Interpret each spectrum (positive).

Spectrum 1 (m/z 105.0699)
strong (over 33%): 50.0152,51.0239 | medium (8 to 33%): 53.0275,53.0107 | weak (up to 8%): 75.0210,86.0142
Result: Composition C8H9+; not identified further. (p = 0.97). Elutes at 1.6 min.

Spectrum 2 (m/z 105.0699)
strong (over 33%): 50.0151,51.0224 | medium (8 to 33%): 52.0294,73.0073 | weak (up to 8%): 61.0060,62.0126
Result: Composition C8H9+; not identified further. (p = 1.00). Elutes at 1.6 min.

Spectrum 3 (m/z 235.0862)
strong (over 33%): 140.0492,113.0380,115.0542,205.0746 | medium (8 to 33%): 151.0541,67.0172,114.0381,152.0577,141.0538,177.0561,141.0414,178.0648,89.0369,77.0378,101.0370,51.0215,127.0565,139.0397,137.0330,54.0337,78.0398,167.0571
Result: Likely formula C15H10N2O ([M+H]+, ion C15H11N2O+). (p = 0.90). Elutes at 1.6 min.
Ranked candidates for C15H10N2O [M+H]+: 0.16 Cc1cc(=O)c2nccc3c4ccccc4n1c23; 0.84 none of these

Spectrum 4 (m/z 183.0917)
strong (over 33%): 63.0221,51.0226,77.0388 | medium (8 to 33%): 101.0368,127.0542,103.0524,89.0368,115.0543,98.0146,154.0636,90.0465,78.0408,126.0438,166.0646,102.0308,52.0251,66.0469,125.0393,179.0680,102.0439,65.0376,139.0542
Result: Likely formula C12H10N2 ([M+H]+, ion C12H11N2+). (p = 0.95). Elutes at 1.7 min.
Ranked candidates for C12H10N2 [M+H]+: 0.07 5,10-dihydrophenazine, c1ccc2c(c1)Nc1ccccc1N2; 0.05 9H-carbazol-3-amine, Nc1ccc2[nH]c3ccccc3c2c1; 0.88 none of these

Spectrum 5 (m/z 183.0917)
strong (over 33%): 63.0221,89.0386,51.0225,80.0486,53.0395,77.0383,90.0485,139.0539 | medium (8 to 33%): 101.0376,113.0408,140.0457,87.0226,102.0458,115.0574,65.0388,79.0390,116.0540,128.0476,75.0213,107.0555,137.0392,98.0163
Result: Likely formula C12H10N2 ([M+H]+, ion C12H11N2+). (p = 0.96). Elutes at 1.7 min.
Ranked candidates for C12H10N2 [M+H]+: 0.07 5,10-dihydrophenazine, c1ccc2c(c1)Nc1ccccc1N2; 0.05 9H-carbazol-3-amine, Nc1ccc2[nH]c3ccccc3c2c1; 0.88 none of these

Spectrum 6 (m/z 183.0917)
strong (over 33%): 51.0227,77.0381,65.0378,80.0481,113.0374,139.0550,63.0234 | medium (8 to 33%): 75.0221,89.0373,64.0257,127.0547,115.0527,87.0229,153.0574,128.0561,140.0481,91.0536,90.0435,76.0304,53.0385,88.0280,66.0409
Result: Likely formula C12H10N2 ([M+H]+, ion C12H11N2+). (p = 0.96). Elutes at 1.7 min.

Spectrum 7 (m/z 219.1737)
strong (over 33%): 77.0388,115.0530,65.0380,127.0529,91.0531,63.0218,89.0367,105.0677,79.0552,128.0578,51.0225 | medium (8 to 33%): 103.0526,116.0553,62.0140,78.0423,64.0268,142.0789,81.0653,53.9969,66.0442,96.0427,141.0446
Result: Composition C15H23O+; not identified further. (p = 0.99). Elutes at 1.7 min.

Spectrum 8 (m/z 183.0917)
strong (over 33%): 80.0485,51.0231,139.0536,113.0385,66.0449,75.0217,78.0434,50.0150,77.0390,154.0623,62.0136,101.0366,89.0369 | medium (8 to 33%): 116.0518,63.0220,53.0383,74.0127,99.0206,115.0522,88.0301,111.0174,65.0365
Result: Likely formula C12H10N2 ([M+H]+, ion C12H11N2+). (p = 0.94). Elutes at 1.8 min.
Ranked candidates for C12H10N2 [M+H]+: 0.07 5,10-dihydrophenazine, c1ccc2c(c1)Nc1ccccc1N2; 0.05 9H-carbazol-3-amine, Nc1ccc2[nH]c3ccccc3c2c1; 0.88 none of these

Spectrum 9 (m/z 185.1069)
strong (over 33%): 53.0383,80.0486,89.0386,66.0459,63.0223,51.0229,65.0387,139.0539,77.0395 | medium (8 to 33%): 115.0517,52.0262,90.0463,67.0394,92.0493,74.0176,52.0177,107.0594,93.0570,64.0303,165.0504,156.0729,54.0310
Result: Likely formula C12H12N2 ([M+H]+, ion C12H13N2+). (p = 0.95). Elutes at 1.8 min.

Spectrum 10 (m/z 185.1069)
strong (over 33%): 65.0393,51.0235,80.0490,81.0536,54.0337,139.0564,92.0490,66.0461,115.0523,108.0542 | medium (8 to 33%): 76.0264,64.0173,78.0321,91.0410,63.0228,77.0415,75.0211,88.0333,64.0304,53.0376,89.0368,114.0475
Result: Likely formula C12H12N2 ([M+H]+, ion C12H13N2+). (p = 0.96). Elutes at 1.8 min.
Ranked candidates for C12H12N2 [M+H]+: 0.21 N-Phenyl-1,4-benzenediamine, Nc1ccc(Nc2ccccc2)cc1; 0.04 2-N-phenylbenzene-1,2-diamine, Nc1ccccc1Nc1ccccc1; 0.75 none of these

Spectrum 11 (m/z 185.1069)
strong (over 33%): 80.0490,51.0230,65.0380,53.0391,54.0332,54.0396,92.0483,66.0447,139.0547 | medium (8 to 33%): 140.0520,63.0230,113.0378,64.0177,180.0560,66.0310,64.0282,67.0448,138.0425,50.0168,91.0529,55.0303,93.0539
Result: Likely formula C12H12N2 ([M+H]+, ion C12H13N2+). (p = 0.97). Elutes at 1.8 min.

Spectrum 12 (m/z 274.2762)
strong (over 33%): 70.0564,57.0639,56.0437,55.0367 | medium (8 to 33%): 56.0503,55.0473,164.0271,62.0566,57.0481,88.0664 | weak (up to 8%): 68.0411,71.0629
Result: No confident match or formula. Elutes at 1.9 min.

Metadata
Organism: Antarctic bacteria
Instrument: Agilent QTOF
This injection: medium: M2; treatment: lipopolysaccharide (LPS)
Dataset: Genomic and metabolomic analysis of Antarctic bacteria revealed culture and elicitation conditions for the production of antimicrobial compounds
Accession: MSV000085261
